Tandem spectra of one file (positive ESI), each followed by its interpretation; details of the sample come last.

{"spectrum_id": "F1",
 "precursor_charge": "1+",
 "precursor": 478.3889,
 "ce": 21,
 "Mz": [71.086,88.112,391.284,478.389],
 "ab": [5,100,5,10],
 "annotation": ["C5H11+","C5H14N+","C24H39O4+ (loss of C5H13N)","C29H52NO4+ (precursor)"]}
Assignment: Tentative composition C29H52NO4+. tR 27.7 min.

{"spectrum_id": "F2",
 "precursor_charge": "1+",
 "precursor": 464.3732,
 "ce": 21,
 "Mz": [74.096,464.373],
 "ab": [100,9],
 "annotation": ["C4H12N+","C28H50NO4+ (precursor)"]}
Assignment: Tentative composition C28H50NO4+. tR 27.7 min.

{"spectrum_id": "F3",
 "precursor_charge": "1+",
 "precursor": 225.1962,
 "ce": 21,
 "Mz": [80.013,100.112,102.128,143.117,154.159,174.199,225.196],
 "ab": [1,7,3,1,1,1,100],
 "annotation": ["C4H2NO+","C6H14N+ (piece *NC1CCCCC1)","C6H16N+","C7H15N2O+ (piece *NC(=O)NC1CCCCC1)","C10H20N+ (loss of C3H5NO)","","C13H25N2O+ (precursor)"]}
Assignment: Dicyclohexylurea, O=C(NC1CCCCC1)NC1CCCCC1; C13H24N2O, [M+H]+. No standard was run. Class: Organic carbonic acids and derivatives. tR 27.7 min.
Candidates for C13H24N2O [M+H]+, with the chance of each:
  Dicyclohexylurea, O=C(NC1CCCCC1)NC1CCCCC1 (90%)
  not listed (10%)

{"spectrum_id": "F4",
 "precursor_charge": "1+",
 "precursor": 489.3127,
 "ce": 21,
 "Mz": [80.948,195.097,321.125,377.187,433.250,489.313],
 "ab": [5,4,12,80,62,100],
 "annotation": ["","","C17H22O4P+","C21H30O4P+","C25H38O4P+ (loss of C4H8)","C29H46O4P+ (precursor)"]}
Assignment: Ion C29H46O4P+, likely [M+H]+ of C29H45O4P; structure open. tR 27.7 min.
Candidates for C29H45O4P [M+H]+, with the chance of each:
  bis(2,4-ditert-butylphenyl) methyl phosphate, COP(=O)(Oc1ccc(C(C)(C)C)cc1C(C)(C)C)Oc1ccc(C(C)(C)C)cc1C(C)(C)C (20%)
  not listed (80%)

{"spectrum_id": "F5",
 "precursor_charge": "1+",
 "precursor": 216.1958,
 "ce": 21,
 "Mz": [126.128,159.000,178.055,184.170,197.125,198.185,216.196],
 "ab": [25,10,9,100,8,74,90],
 "annotation": ["C8H16N+ (loss of C4H10O2)","","","C11H22NO+ (loss of CH4O)","","C12H24NO+ (loss of H2O)","C12H26NO2+ (precursor)"]}
Assignment: Ion C12H26NO2+, likely [M+H]+ of C12H25NO2; structure open. tR 27.7 min.

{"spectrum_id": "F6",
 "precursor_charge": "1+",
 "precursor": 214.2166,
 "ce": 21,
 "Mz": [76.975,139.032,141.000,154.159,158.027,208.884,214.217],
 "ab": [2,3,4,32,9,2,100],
 "annotation": ["","","","C10H20N+ (loss of C3H8O)","","","C13H28NO+ (precursor)"]}
Assignment: Ion C13H28NO+, likely [M+H]+ of C13H27NO; structure open. tR 27.7 min.

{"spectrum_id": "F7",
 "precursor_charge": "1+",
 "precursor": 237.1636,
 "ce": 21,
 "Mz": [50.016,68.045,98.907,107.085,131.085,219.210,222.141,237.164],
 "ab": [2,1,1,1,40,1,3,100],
 "annotation": ["","","","","C10H11+","","","C18H21+ (precursor)"]}
Assignment: Ion formula C18H21+; adduct and structure open. tR 27.7 min.

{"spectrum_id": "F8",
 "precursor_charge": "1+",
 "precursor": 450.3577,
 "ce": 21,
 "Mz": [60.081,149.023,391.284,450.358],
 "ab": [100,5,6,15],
 "annotation": ["C3H10N+","C8H5O3+","C24H39O4+ (loss of C3H9N)","C27H48NO4+ (precursor)"]}
Assignment: Ion formula C27H48NO4+; adduct and structure open. tR 27.7 min.

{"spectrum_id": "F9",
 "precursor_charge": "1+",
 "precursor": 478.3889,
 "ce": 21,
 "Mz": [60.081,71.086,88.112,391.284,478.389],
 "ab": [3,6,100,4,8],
 "annotation": ["","C5H11+","C5H14N+","","C29H52NO4+ (precursor)"]}
Assignment: Tentative composition C29H52NO4+. tR 27.8 min.

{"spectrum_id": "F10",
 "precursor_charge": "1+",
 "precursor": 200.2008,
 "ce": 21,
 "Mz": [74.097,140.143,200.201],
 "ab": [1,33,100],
 "annotation": ["","C9H18N+ (loss of C3H8O)","C12H26NO+ (precursor)"]}
Assignment: Ion formula C12H26NO+; adduct and structure open. tR 27.8 min.

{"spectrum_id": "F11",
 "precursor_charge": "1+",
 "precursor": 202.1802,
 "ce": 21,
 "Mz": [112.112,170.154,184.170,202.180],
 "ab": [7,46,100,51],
 "annotation": ["C7H14N+ (loss of C4H10O2)","C10H20NO+ (loss of CH4O)","C11H22NO+ (loss of H2O)","C11H24NO2+ (precursor)"]}
Assignment: Ion C11H24NO2+, likely [M+H]+ of C11H23NO2; structure open. tR 27.8 min.
Candidates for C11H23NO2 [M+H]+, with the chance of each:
  11-aminoundecanoicacid, NCCCCCCCCCCC(=O)O (11%)
  not listed (89%)

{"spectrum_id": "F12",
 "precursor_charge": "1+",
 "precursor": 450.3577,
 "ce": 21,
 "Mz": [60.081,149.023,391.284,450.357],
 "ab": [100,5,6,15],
 "annotation": ["C3H10N+","C8H5O3+","C24H39O4+ (loss of C3H9N)","C27H48NO4+ (precursor)"]}
Assignment: Ion formula C27H48NO4+; adduct and structure open. tR 27.9 min.

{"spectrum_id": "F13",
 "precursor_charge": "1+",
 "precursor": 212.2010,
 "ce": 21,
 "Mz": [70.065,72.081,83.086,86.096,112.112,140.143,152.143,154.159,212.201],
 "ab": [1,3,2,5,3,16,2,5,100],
 "annotation": ["C4H8N+","C4H10N+","C6H11+","C5H12N+","C7H14N+","C9H18N+ (loss of C4H8O)","C10H18N+ (loss of C3H8O)","C10H20N+ (loss of C3H6O)","C13H26NO+ (precursor)"]}
Assignment: Ion formula C13H26NO+; adduct and structure open. tR 27.9 min.

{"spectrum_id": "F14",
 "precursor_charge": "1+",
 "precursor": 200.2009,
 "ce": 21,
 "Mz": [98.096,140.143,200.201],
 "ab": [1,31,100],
 "annotation": ["","C9H18N+ (loss of C3H8O)","C12H26NO+ (precursor)"]}
Assignment: Ion formula C12H26NO+; adduct and structure open. tR 28.0 min.

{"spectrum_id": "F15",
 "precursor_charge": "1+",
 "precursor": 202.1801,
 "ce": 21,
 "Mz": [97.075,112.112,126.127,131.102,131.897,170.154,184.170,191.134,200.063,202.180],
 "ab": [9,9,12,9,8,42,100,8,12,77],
 "annotation": ["","C7H14N+ (loss of C4H10O2)","C8H16N+ (loss of C3H8O2)","","","C10H20NO+ (loss of CH4O)","C11H22NO+ (loss of H2O)","","","C11H24NO2+ (precursor)"]}
Assignment: Ion C11H24NO2+, likely [M+H]+ of C11H23NO2; structure open. tR 28.0 min.
Candidates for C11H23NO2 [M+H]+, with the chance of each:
  11-aminoundecanoicacid, NCCCCCCCCCCC(=O)O (11%)
  not listed (89%)

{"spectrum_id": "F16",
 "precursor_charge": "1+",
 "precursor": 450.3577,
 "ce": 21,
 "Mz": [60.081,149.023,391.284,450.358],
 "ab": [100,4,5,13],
 "annotation": ["C3H10N+","C8H5O3+","C24H39O4+ (loss of C3H9N)","C27H48NO4+ (precursor)"]}
Assignment: Ion formula C27H48NO4+; adduct and structure open. tR 28.0 min.

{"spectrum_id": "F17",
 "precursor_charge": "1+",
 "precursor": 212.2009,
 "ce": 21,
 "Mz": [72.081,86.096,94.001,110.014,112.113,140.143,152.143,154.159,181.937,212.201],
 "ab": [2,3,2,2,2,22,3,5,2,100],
 "annotation": ["C4H10N+","C5H12N+","","","C7H14N+","C9H18N+ (loss of C4H8O)","C10H18N+ (loss of C3H8O)","C10H20N+ (loss of C3H6O)","","C13H26NO+ (precursor)"]}
Assignment: Ion formula C13H26NO+; adduct and structure open. tR 28.1 min.

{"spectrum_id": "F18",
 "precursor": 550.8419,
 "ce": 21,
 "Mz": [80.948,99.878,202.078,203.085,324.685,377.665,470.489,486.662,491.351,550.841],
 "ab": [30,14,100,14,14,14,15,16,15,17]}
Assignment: Unknown. tR 28.1 min.

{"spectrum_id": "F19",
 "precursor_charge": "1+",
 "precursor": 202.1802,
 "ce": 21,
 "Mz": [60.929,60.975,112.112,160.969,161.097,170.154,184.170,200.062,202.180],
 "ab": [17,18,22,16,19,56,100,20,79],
 "annotation": ["","","C7H14N+ (loss of C4H10O2)","","","C10H20NO+ (loss of CH4O)","C11H22NO+ (loss of H2O)","","C11H24NO2+ (precursor)"]}
Assignment: Ion C11H24NO2+, likely [M+H]+ of C11H23NO2; structure open. tR 28.2 min.
Candidates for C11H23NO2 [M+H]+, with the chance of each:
  11-aminoundecanoicacid, NCCCCCCCCCCC(=O)O (11%)
  not listed (89%)

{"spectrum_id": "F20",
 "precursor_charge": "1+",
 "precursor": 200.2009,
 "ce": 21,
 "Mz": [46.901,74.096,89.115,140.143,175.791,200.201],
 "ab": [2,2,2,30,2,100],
 "annotation": ["","C4H12N+","","C9H18N+ (loss of C3H8O)","","C12H26NO+ (precursor)"]}
Assignment: Ion formula C12H26NO+; adduct and structure open. tR 28.3 min.

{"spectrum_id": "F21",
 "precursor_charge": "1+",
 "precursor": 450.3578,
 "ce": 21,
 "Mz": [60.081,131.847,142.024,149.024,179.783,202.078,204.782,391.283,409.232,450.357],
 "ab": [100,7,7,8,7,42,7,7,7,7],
 "annotation": ["C3H10N+","","","C8H5O3+","","","","C24H39O4+ (loss of C3H9N)","","C27H48NO4+ (precursor)"]}
Assignment: Ion formula C27H48NO4+; adduct and structure open. tR 28.3 min.

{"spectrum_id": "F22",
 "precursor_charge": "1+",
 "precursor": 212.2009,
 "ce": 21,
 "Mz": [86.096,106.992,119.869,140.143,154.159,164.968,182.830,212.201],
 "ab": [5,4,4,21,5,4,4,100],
 "annotation": ["C5H12N+","","","C9H18N+ (loss of C4H8O)","C10H20N+ (loss of C3H6O)","","","C13H26NO+ (precursor)"]}
Assignment: Ion formula C13H26NO+; adduct and structure open. tR 28.4 min.

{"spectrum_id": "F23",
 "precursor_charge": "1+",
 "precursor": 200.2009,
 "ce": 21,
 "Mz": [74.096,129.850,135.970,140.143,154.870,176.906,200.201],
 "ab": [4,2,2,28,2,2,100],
 "annotation": ["C4H12N+","","","C9H18N+ (loss of C3H8O)","","","C12H26NO+ (precursor)"]}
Assignment: Ion formula C12H26NO+; adduct and structure open. tR 28.4 min.

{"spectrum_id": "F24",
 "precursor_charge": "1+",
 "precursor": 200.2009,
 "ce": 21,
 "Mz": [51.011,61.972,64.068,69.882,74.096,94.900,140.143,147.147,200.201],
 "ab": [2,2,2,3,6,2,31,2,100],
 "annotation": ["","","","","C4H12N+","","C9H18N+ (loss of C3H8O)","","C12H26NO+ (precursor)"]}
Assignment: Ion formula C12H26NO+; adduct and structure open. tR 28.5 min.

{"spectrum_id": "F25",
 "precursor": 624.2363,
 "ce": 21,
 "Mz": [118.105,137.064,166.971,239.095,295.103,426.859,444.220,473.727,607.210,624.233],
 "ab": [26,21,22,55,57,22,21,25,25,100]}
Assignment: No confident match or formula. tR 28.6 min.

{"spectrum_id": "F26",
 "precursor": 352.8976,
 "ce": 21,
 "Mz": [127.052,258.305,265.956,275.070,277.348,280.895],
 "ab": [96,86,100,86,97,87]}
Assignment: No annotation. tR 28.7 min.

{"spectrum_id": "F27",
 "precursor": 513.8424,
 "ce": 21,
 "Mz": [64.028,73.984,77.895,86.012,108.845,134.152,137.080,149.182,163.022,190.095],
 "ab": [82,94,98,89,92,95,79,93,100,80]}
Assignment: Unknown. tR 28.7 min.

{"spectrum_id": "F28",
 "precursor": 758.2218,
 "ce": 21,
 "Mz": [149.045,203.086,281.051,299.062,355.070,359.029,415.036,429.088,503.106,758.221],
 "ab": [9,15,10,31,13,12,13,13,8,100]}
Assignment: No annotation. tR 28.7 min.

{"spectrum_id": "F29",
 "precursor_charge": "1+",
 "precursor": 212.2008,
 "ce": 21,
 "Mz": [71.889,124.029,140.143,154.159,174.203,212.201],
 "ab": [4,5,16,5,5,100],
 "annotation": ["","","C9H18N+ (loss of C4H8O)","C10H20N+ (loss of C3H6O)","","C13H26NO+ (precursor)"]}
Assignment: Ion formula C13H26NO+; adduct and structure open. tR 29.0 min.

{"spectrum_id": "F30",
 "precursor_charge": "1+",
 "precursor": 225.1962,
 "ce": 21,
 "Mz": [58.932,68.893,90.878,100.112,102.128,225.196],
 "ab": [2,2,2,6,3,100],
 "annotation": ["","","","C6H14N+","C6H16N+","C13H25N2O+ (precursor)"]}
Assignment: Ion formula C13H25N2O+; adduct and structure open. tR 29.0 min.
Candidates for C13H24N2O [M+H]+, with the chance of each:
  Dicyclohexylurea, O=C(NC1CCCCC1)NC1CCCCC1 (36%)
  not listed (64%)

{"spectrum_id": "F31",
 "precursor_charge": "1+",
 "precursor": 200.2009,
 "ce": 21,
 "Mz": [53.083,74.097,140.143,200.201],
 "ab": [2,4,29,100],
 "annotation": ["","C4H12N+","C9H18N+ (loss of C3H8O)","C12H26NO+ (precursor)"]}
Assignment: Ion formula C12H26NO+; adduct and structure open. tR 29.1 min.

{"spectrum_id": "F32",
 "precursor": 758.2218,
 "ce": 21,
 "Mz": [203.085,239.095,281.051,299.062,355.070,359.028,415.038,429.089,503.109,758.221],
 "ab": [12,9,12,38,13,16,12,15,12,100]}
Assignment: No annotation. tR 29.2 min.

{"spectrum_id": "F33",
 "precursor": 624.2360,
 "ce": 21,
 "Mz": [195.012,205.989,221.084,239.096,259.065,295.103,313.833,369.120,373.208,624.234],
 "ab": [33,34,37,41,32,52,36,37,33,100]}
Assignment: No annotation. tR 29.2 min.

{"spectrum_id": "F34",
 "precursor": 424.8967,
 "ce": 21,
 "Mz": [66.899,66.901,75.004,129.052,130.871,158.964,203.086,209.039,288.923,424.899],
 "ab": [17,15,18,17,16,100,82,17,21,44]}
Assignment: No annotation. tR 29.2 min.

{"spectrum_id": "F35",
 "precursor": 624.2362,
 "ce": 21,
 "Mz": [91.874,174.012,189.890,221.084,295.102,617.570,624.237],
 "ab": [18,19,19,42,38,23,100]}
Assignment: Not annotated. tR 29.3 min.

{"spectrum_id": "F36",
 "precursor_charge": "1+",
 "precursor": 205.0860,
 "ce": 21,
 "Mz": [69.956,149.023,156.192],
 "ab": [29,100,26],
 "annotation": ["","C8H5O3+ (loss of C4H8)",""]}
Assignment: Ion formula C12H13O3+; adduct and structure open. tR 29.4 min.

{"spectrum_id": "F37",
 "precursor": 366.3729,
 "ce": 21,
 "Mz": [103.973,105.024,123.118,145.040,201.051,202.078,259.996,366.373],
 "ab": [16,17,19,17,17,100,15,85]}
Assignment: Unassigned. tR 29.5 min.

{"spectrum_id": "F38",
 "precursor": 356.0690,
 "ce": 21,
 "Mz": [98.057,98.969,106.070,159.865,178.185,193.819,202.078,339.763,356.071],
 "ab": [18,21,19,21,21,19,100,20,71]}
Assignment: No confident match or formula. tR 29.5 min.

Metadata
Organism: Homo sapiens; human cytomegalovirus
Instrument: Thermo Orbitrap Exploris 240
Preparation in this study: Cells scraped in cold 50% methanol, two chloroform extractions, dried under nitrogen, resuspended in chloroform:methanol:isopropanol 1:1:1. Reversed-phase Kinetex C18 LC, Orbitrap Exploris 240, positive mode.
Time: 72 hours post infection
Material: cultured primary fibroblast cells
Treatment: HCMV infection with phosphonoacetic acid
Method: positive mode, reversed phase C18
Strain: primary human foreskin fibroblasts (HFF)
Dose: 100 ug/mL
Study: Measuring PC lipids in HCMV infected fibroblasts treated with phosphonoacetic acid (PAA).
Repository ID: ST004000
